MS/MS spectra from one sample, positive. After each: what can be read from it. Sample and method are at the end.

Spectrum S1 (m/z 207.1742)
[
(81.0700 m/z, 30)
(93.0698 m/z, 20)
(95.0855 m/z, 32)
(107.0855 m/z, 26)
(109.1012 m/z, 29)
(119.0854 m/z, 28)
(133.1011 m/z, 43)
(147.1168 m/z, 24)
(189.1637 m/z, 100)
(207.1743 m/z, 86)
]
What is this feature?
Level 3: related to the [M+H]+ ion of b-Caryophyllene oxide, C=C1CCC2OC2(C)CCC2C1CC2(C)C, with -CH2 (-14.0157 Da). So [M+H]+ of C14H22O. Likely change: one CH2 fewer (demethylated form or lower homolog). The formula is firmer than the structure. RT = 264 s.
Peaks:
  207.1743: C14H23O+ (precursor)
  189.1637: C14H21+ (H2O lost)
  147.1168: C11H15+ (C3H8O lost)
  133.1011: C10H13+ (C4H10O lost)
  119.0854: C9H11+ (C5H12O lost)
  109.1012: C8H13+ (C6H10O lost)
  107.0855: C8H11+
  95.0855: C7H11+
  93.0698: C7H9+
  81.0700: C6H9+

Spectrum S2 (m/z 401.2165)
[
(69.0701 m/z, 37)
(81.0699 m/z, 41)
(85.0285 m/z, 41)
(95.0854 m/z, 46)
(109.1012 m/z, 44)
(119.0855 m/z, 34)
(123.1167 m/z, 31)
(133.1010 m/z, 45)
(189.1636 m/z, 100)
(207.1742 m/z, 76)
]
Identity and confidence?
Composition C20H33O8+; not identified further. RT = 264 s.
Peaks:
  207.1742: C14H23O+
  189.1636: C14H21+
  133.1010: C10H13+
  123.1167: C9H15+
  119.0855: C9H11+
  109.1012: C8H13+
  95.0854: C7H11+
  85.0285: C4H5O2+
  81.0699: C6H9+
  69.0701: C5H9+

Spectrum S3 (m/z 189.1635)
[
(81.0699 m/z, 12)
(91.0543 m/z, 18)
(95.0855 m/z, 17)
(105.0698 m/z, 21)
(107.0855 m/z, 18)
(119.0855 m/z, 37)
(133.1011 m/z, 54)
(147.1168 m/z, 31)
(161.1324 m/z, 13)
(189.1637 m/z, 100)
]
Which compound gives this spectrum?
Composition C14H21+; not identified further. Possibly formed in the source. RT = 265 s.
Peaks:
  189.1637: C14H21+ (precursor)
  161.1324: C12H17+ (C2H4 lost)
  147.1168: C11H15+ (C3H6 lost)
  133.1011: C10H13+ (C4H8 lost)
  119.0855: C9H11+ (C5H10 lost)
  107.0855: C8H11+ (C6H10 lost)
  105.0698: C8H9+ (C6H12 lost)
  95.0855: C7H11+ (C7H10 lost)
  91.0543: C7H7+ (C7H14 lost)
  81.0699: C6H9+

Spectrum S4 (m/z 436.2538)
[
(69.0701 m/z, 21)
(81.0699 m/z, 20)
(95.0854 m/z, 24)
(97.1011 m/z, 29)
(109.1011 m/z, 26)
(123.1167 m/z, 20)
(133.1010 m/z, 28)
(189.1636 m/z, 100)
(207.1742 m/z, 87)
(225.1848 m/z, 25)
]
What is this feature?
C20H38NO9+; most likely C20H34O9 as [M+NH4]+. No structure assigned. RT = 265 s.
Peaks:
  225.1848: C14H25O2+
  207.1742: C14H23O+
  189.1636: C14H21+
  133.1010: C10H13+
  123.1167: C9H15+
  109.1011: C8H13+
  97.1011: C7H13+
  95.0854: C7H11+
  81.0699: C6H9+
  69.0701: C5H9+

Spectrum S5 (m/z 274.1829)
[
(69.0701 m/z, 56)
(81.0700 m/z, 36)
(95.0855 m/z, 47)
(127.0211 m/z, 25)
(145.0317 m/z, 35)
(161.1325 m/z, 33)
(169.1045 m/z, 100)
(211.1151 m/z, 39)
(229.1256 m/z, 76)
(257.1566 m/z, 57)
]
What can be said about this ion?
Composition C14H28NO2S+; not identified further. RT = 267 s.
Peaks:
  257.1566: C14H25O2S+ (NH3 lost)
  229.1256: C12H21O2S+ (C2H7N lost)
  211.1151: C12H19OS+ (C2H9NO lost)
  169.1045: C10H17S+
  161.1325: C12H17+
  145.0317: C6H9O2S+
  127.0211: C6H7OS+
  95.0855: C7H11+
  81.0700: C6H9+
  69.0701: C5H9+

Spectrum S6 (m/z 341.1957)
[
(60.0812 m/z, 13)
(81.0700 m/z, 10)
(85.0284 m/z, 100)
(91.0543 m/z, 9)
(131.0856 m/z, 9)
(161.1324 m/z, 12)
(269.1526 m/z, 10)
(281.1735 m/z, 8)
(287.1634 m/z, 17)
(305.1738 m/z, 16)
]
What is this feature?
Composition C18H29O6+; not identified further. RT = 267 s.
Peaks:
  305.1738: C18H25O4+ (2 H2O lost)
  287.1634: C18H23O3+ (3 H2O lost)
  269.1526: C18H21O2+ (H8O4 lost)
  161.1324: C12H17+
  131.0856: C10H11+
  91.0543: C7H7+
  85.0284: C4H5O2+
  81.0700: C6H9+

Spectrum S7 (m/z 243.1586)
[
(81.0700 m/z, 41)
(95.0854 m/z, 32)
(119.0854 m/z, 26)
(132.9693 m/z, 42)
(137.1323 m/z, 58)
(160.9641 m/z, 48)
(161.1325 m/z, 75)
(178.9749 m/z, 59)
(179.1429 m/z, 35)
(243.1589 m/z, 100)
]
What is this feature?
Composition C13H23O4+; not identified further. RT = 267 s.
Peaks:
  243.1589: C13H23O4+ (precursor)
  179.1429: C12H19O+ (CH2O2 + H2O lost)
  161.1325: C12H17+ (CH6O4 lost)
  137.1323: C10H17+
  119.0854: C9H11+
  95.0854: C7H11+
  81.0700: C6H9+

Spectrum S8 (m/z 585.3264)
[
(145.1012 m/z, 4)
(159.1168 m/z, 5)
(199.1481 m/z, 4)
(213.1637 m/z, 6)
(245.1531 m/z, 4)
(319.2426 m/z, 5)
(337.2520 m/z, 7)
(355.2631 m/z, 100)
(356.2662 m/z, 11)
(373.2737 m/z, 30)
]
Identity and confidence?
C30H49O11+; most likely C30H48O11 as [M+H]+. No structure assigned. Likely class: Steroids and steroid derivatives. RT = 267 s.
Possible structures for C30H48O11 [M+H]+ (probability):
  hyocholate 6-O-(beta-glucuronate), CC(CCC(=O)O)C1CCC2C3C(O)C(OC4OC(C(=O)O)C(O)C(O)C4O)C4CC(O)CCC4(C)C3CCC12C: 8%
  CC(CCC(=O)O)C1CCC2C3C(OC4OC(C(=O)O)C(O)C(O)C4O)C(O)C4CC(O)CCC4(C)C3CCC12C: 6%
  something else: 86%
Peaks:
  373.2737: C24H37O3+
  355.2631: C24H35O2+
  319.2426: C24H31+
  213.1637: C16H21+
  159.1168: C12H15+
  145.1012: C11H13+

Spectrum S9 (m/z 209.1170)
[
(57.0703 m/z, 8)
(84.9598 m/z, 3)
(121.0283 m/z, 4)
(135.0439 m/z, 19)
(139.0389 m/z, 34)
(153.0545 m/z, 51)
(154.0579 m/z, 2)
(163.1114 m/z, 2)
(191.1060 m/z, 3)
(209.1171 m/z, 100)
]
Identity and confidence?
Composition C12H17O3+; not identified further. RT = 268 s.
Peaks:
  209.1171: C12H17O3+ (precursor)
  191.1060: C12H15O2+ (H2O lost)
  163.1114: C11H15O+ (CH2O2 lost)
  153.0545: C8H9O3+ (C4H8 lost)
  139.0389: C7H7O3+ (C5H10 lost)
  135.0439: C8H7O2+ (C4H10O lost)
  121.0283: C7H5O2+ (C5H12O lost)
  57.0703: C4H9+

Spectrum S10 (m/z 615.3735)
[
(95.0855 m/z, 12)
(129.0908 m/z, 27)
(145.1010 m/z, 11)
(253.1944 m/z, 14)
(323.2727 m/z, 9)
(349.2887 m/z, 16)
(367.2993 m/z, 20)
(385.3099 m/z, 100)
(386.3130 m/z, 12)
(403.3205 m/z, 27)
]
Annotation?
C32H55O11+; most likely C32H54O11 as [M+H]+. No structure assigned. Likely class: Steroids and steroid derivatives. RT = 268 s.
Peaks:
  403.3205: C26H43O3+
  385.3099: C26H41O2+
  323.2727: C24H35+
  253.1944: C19H25+
  145.1010: C11H13+
  129.0908: C7H13O2+
  95.0855: C7H11+

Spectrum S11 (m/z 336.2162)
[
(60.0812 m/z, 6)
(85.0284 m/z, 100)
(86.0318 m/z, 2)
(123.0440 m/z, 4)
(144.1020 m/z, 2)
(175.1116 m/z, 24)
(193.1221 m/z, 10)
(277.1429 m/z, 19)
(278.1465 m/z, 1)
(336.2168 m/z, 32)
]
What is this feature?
Tentative composition C19H30NO4+. RT = 268 s.
Peaks:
  336.2168: C19H30NO4+ (precursor)
  277.1429: C16H21O4+ (C3H9N lost)
  193.1221: C12H17O2+
  175.1116: C12H15O+
  85.0284: C4H5O2+
  60.0812: C3H10N+

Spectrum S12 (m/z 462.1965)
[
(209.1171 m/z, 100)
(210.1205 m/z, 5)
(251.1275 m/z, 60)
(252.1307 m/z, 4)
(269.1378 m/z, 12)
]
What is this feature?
C20H32NO11+; most likely C20H28O11 as [M+NH4]+. No structure assigned. RT = 268 s.
Peaks:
  269.1378: C14H21O5+
  251.1275: C14H19O4+
  209.1171: C12H17O3+

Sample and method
Species: Homo sapiens
Instrument: Q Exactive
Study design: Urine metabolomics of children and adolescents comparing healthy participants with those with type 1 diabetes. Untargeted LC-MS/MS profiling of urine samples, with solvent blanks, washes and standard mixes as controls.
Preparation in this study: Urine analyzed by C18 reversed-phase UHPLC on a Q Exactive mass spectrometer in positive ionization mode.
Method: C18 RP-UHPLC positive mode, Q Exactive
Clinical group: type 1 diabetes
Material: urine
Title: SEED Grants - - Urine
Keywords: GNPS, Urine, SEED Grants, Metabolomics
